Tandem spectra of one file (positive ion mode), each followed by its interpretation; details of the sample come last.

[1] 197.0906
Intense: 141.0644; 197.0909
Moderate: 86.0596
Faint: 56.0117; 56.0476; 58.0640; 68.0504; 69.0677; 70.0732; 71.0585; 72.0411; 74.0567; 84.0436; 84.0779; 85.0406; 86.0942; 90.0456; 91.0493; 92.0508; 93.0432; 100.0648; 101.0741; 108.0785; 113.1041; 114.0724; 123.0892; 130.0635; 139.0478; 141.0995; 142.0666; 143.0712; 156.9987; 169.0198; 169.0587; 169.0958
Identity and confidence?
The ion is C9H13N2O3+. RT = 0.8 min.
Ranked candidates: CC=C1NC(=O)C2CC(O)CN2C1=O as [M+H]+ (in silico): 11% | O=C1NC(CCO)C(=O)N2CC(O)CC12 as [M+H-H2O]+: 5% | something else: 84%
Annotated peaks: 197.0909 = precursor | 169.0958 = C8H13N2O2+ (loss of CO) | 169.0587 = C7H9N2O3+ (loss of C2H4) | 141.0644 = C6H9N2O2+ (loss of C3H4O) | 86.0596 = C4H8NO+ | 84.0436 = C4H6NO+ | 68.0504 = C4H6N+

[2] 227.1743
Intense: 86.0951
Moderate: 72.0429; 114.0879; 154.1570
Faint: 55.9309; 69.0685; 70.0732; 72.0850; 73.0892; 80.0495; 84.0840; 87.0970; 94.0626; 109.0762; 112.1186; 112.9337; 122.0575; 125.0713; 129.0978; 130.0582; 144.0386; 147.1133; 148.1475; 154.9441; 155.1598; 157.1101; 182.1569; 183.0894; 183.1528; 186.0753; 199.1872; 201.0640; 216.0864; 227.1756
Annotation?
Ion C12H23N2O2+, likely [M+H]+ of C12H22N2O2; structure open. RT = 1.4 min.
Ranked candidates for C12H22N2O2 [M+H]+: Cyclo(L-leucyl-leucyl), CC(C)CC1NC(=O)C(CC(C)C)NC1=O: 51% | Cyclo-(Leu-Ile), CCC(C)C1N=C(O)C(CC(C)C)N=C1O: 4% | something else: 45%
Annotated peaks: 227.1756 = precursor | 154.1570 = C10H20N+ (loss of C2H3NO2) | 125.0713 = C6H9N2O+ | 86.0951 = C5H12N+ | 72.0429 = C3H6NO+ | 69.0685 = C5H9+

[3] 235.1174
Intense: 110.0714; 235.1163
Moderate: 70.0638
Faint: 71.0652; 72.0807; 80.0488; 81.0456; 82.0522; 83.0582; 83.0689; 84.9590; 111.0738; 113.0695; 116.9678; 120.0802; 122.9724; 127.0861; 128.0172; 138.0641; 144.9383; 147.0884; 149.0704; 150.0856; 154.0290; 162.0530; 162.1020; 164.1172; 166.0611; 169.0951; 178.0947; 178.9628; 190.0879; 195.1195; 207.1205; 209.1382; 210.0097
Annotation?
The ion is C11H15N4O2+. Likely class: Carboxylic acids and derivatives. RT = 0.4 min.
Annotated peaks: 235.1163 = precursor | 169.0951 = C8H13N2O2+ (loss of C3H2N2) | 166.0611 = C7H8N3O2+ (loss of C4H7N) | 164.1172 = C9H14N3+ (loss of C2HNO2) | 162.1020 = C9H12N3+ (loss of C2H3NO2) | 149.0704 = C8H9N2O+ (loss of C3H6N2O) | 127.0861 = C6H11N2O+ | 113.0695 = C5H9N2O+ | 110.0714 = C5H8N3+ | 81.0456 = C4H5N2+ | 80.0488 = C5H6N+ | 72.0807 = C4H10N+ | 70.0638 = C4H8N+

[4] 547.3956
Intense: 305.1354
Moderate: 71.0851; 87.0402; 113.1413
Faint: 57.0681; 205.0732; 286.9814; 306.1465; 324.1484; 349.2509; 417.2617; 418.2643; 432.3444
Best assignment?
Ion C33H55O6+, likely [M+H]+ of C33H54O6; structure open. Likely class: Benzene and substituted derivatives. RT = 3.5 min.
Ranked candidates for C33H54O6 [M+H]+: Tris(2-ethylhexyl)trimellitate, CCCCC(CC)COC(=O)c1ccc(C(=O)OCC(CC)CCCC)c(C(=O)OCC(CC)CCCC)c1: 44% | trioctyl benzene-1,2,4-tricarboxylate, CCCCCCCCOC(=O)c1ccc(C(=O)OCCCCCCCC)c(C(=O)OCCCCCCCC)c1: 13% | tris(6-methylheptyl) benzene-1,2,4-tricarboxylate, CC(C)CCCCCOC(=O)c1ccc(C(=O)OCCCCCC(C)C)c(C(=O)OCCCCCC(C)C)c1: 4% | something else: 39%
Annotated peaks: 417.2617 = C25H37O5+ | 305.1354 = C17H21O5+ | 71.0851 = C5H11+ | 57.0681 = C4H9+

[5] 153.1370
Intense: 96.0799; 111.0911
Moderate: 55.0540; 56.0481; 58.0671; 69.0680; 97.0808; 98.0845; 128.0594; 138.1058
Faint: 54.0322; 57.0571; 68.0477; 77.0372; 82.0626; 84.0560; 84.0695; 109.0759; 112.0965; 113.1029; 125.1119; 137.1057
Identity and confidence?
Level 3: C9H16N2 | [M+H]+ | 1,8-Diazabicyclo[5.4.0]undec-7-ene or isomer | C1CCCCN2CCCN=C12. RT = 4.0 min.
Annotated peaks: 137.1057 = C8H13N2+ (loss of CH4) | 111.0911 = C6H11N2+ (loss of C3H6) | 109.0759 = C6H9N2+ (loss of C3H8) | 96.0799 = C6H10N+ (loss of C3H7N) | 69.0680 = C5H9+ (loss of C4H8N2) | 68.0477 = C4H6N+ (loss of C5H11N) | 56.0481 = C3H6N+ (loss of C6H11N) | 55.0540 = C4H7+ (loss of C5H10N2) | 54.0322 = C3H4N+ (loss of C6H13N)

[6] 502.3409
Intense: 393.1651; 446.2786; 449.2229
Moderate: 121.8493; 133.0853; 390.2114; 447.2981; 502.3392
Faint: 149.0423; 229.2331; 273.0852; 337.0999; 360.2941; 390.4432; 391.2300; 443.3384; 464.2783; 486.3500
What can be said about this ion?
Unassigned. RT = 3.2 min

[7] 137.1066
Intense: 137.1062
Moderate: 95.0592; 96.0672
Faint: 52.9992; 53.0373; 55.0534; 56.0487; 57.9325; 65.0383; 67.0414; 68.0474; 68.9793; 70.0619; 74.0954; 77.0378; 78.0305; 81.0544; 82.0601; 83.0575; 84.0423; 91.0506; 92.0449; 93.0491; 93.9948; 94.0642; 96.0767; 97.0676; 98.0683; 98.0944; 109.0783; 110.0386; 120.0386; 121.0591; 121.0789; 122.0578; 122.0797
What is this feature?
The ion is C8H13N2+. RT = 0.4 min.
Annotated peaks: 137.1062 = precursor | 95.0592 = C5H7N2+ (loss of C3H6) | 94.0642 = C6H8N+ (loss of C2H5N) | 77.0378 = C6H5+ (loss of C2H8N2) | 65.0383 = C5H5+ (loss of C3H8N2) | 56.0487 = C3H6N+ (loss of C5H7N) | 55.0534 = C4H7+ (loss of C4H6N2) | 53.0373 = C4H5+ (loss of C4H8N2)

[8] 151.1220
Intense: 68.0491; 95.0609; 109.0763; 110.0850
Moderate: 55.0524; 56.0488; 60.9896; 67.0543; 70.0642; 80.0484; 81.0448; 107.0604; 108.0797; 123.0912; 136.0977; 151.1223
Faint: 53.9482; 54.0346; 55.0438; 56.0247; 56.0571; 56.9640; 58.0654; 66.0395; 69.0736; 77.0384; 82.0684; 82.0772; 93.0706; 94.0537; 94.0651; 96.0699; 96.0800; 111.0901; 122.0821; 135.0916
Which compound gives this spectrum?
The ion is C9H15N2+. RT = 0.8 min.
Annotated peaks: 151.1223 = precursor | 135.0916 = C8H11N2+ (loss of CH4) | 123.0912 = C7H11N2+ (loss of C2H4) | 109.0763 = C6H9N2+ (loss of C3H6) | 108.0797 = C7H10N+ (loss of C2H5N) | 107.0604 = C6H7N2+ (loss of C3H8) | 96.0800 = C6H10N+ (loss of C3H5N) | 95.0609 = C5H7N2+ (loss of C4H8) | 94.0651 = C6H8N+ (loss of C3H7N) | 93.0706 = C7H9+ (loss of C2H6N2) | 81.0448 = C4H5N2+ (loss of C5H10) | 80.0484 = C5H6N+ (loss of C4H9N) | 77.0384 = C6H5+ (loss of C3H10N2) | 70.0642 = C4H8N+ (loss of C5H7N) | 68.0491 = C4H6N+ (loss of C5H9N) | 67.0543 = C5H7+ (loss of C4H8N2) | 58.0654 = C3H8N+ (loss of C6H7N) | 56.0488 = C3H6N+ (loss of C6H9N) | 55.0524 = C4H7+ (loss of C5H8N2) | 54.0346 = C3H4N+ (loss of C6H11N)

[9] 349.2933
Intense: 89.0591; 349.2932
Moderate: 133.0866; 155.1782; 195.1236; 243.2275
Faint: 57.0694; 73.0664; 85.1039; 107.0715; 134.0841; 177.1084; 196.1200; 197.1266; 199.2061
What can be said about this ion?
Ion C19H41O5+, likely [M+H]+ of C19H40O5; structure open. Likely class: Organooxygen compounds. RT = 2.5 min.
Ranked candidates for C19H40O5 [M+H]+: 2-[2-[2-(2-undecoxyethoxy)ethoxy]ethoxy]ethanol, CCCCCCCCCCCOCCOCCOCCOCCO: 30% | 2-[2-[2-[2-(3-methyldecoxy)ethoxy]ethoxy]ethoxy]ethanol, CCCCCCCC(C)CCOCCOCCOCCOCCO: 6% | 2-[2-[2-[2-(2-methyldecoxy)ethoxy]ethoxy]ethoxy]ethanol, CCCCCCCCC(C)COCCOCCOCCOCCO: 5% | 2-[2-[2-[2-(9-methyldecoxy)ethoxy]ethoxy]ethoxy]ethanol, CC(C)CCCCCCCCOCCOCCOCCOCCO: 4% | 2-[2-[2-[2-(4-methyldecoxy)ethoxy]ethoxy]ethoxy]ethanol, CCCCCCC(C)CCCOCCOCCOCCOCCO: 3% | something else: 52%
Annotated peaks: 349.2932 = precursor | 199.2061 = C13H27O+ | 195.1236 = C8H19O5+ | 155.1782 = C11H23+ | 107.0715 = C4H11O3+ | 57.0694 = C4H9+

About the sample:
Species: Antarctic bacteria
Mass spectrometer: Agilent QTOF
Sample metadata: treatment: untreated control; medium: M1
Data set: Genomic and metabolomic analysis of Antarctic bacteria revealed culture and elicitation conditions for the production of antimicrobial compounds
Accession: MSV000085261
